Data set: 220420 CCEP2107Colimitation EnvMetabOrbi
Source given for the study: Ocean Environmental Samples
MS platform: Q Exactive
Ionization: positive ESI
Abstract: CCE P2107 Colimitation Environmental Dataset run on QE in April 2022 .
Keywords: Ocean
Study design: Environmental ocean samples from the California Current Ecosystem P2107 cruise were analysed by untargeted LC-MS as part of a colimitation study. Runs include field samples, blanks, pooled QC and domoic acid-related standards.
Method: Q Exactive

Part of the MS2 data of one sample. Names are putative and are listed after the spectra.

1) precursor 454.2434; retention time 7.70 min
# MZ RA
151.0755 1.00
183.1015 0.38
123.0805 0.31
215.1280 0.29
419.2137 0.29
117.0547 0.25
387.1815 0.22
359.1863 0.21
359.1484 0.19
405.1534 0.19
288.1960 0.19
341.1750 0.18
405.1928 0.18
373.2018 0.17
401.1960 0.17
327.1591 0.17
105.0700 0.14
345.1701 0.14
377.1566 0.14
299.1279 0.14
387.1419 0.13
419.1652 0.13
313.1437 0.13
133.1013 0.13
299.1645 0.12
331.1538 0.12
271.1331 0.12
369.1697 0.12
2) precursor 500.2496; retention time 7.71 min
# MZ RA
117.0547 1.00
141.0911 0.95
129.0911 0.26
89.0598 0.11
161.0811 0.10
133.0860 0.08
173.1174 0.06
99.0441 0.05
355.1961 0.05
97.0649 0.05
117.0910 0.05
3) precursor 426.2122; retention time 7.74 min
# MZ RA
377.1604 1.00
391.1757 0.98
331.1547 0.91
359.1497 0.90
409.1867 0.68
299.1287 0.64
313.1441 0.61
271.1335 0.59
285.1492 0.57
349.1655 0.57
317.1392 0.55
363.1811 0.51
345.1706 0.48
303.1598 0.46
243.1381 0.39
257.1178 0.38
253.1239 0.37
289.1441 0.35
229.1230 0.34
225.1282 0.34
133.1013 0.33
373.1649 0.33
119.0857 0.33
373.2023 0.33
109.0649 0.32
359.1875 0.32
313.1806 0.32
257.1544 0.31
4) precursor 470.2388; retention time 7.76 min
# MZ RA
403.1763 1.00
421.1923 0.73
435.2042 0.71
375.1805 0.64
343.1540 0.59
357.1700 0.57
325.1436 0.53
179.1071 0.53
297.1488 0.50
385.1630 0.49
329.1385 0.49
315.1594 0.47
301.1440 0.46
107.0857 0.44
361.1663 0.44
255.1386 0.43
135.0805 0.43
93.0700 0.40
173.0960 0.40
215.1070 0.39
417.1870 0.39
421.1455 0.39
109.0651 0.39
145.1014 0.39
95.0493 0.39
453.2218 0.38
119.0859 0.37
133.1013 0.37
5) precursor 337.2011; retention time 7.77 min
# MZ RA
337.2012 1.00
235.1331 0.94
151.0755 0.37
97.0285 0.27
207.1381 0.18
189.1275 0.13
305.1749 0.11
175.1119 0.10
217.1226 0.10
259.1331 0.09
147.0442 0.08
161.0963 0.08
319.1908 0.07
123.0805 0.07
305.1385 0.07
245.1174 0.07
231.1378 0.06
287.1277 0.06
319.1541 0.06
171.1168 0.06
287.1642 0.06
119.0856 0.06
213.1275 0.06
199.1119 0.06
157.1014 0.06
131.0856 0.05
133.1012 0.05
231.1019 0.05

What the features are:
1 (454.2434): Ion C23H36NO8+, likely [M+NH4]+ of C23H32O8; structure open. Estimated probability 0.97.
Fragment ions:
105.0700: C8H9+
117.0547: C5H9O3+
123.0805: C8H11O+
133.1013: C10H13+
151.0755: C9H11O2+
183.1015: C10H15O3+
215.1280: C11H19O4+
288.1960: C18H26NO2+
327.1591: C20H23O4+
341.1750: C21H25O4+
345.1701: C20H25O5+
359.1484: C20H23O6+ (loss of C3H13NO2)
359.1863: C21H27O5+ (loss of C2H9NO3)
369.1697: C22H25O5+ (loss of CH11NO3)
373.2018: C22H29O5+ (loss of CH7NO3)
387.1815: C22H27O6+ (loss of CH9NO2)
401.1960: C23H29O6+ (loss of 2 H2O + NH3)
2 (500.2496): Ion formula C24H38NO10+; adduct and structure open. Another ion of the same compound would help confirm this. Estimated probability 0.93.
Fragment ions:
89.0598: C4H9O2+
97.0649: C6H9O+
99.0441: C5H7O2+
117.0547: C5H9O3+
117.0910: C6H13O2+
129.0911: C7H13O2+
133.0860: C6H13O3+
141.0911: C8H13O2+
161.0811: C7H13O4+
173.1174: C9H17O3+
355.1961: C15H31O9+
3 (426.2122): Ion C21H32NO8+, likely [M+NH4]+ of C21H28O8; structure open.
Fragment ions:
109.0649: C7H9O+
119.0857: C9H11+
133.1013: C10H13+
225.1282: C16H17O+
229.1230: C15H17O2+
243.1381: C16H19O2+
257.1544: C17H21O2+
285.1492: C18H21O3+
289.1441: C17H21O4+
299.1287: C18H19O4+
303.1598: C18H23O4+
313.1441: C19H21O4+
313.1806: C20H25O3+
317.1392: C18H21O5+
331.1547: C19H23O5+ (loss of C2H9NO3)
345.1706: C20H25O5+ (loss of CH7NO3)
349.1655: C19H25O6+ (loss of C2H7NO2)
359.1497: C20H23O6+ (loss of CH9NO2)
363.1811: C20H27O6+ (loss of CH5NO2)
373.1649: C21H25O6+ (loss of 2 H2O + NH3)
377.1604: C20H25O7+ (loss of CH7NO)
391.1757: C21H27O7+ (loss of H2O + NH3)
409.1867: C21H29O8+ (loss of NH3)
4 (470.2388): Ion C23H36NO9+, likely [M+NH4]+ of C23H32O9; structure open. Estimated probability 0.95.
Fragment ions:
93.0700: C7H9+
95.0493: C6H7O+
107.0857: C8H11+
109.0651: C7H9O+
119.0859: C9H11+
133.1013: C10H13+
135.0805: C9H11O+
145.1014: C11H13+
173.0960: C12H13O+
179.1071: C11H15O2+
215.1070: C14H15O2+
255.1386: C17H19O2+
325.1436: C20H21O4+
343.1540: C20H23O5+
357.1700: C21H25O5+
375.1805: C21H27O6+ (loss of C2H9NO3)
403.1763: C22H27O7+ (loss of CH9NO2)
5 (337.2011): Ion formula C19H29O5+; adduct and structure open.
Fragment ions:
97.0285: C5H5O2+
119.0856: C9H11+
123.0805: C8H11O+
131.0856: C10H11+
133.1012: C10H13+
147.0442: C9H7O2+
151.0755: C9H11O2+
157.1014: C12H13+
161.0963: C11H13O+
171.1168: C13H15+
175.1119: C12H15O+
189.1275: C13H17O+
207.1381: C13H19O2+
217.1226: C14H17O2+
231.1378: C15H19O2+
235.1331: C14H19O3+
259.1331: C16H19O3+ (loss of C3H10O2)
287.1642: C18H23O3+ (loss of CH6O2)
305.1749: C18H25O4+ (loss of CH4O)
319.1908: C19H27O4+ (loss of H2O)
337.2012: C19H29O5+ precursor
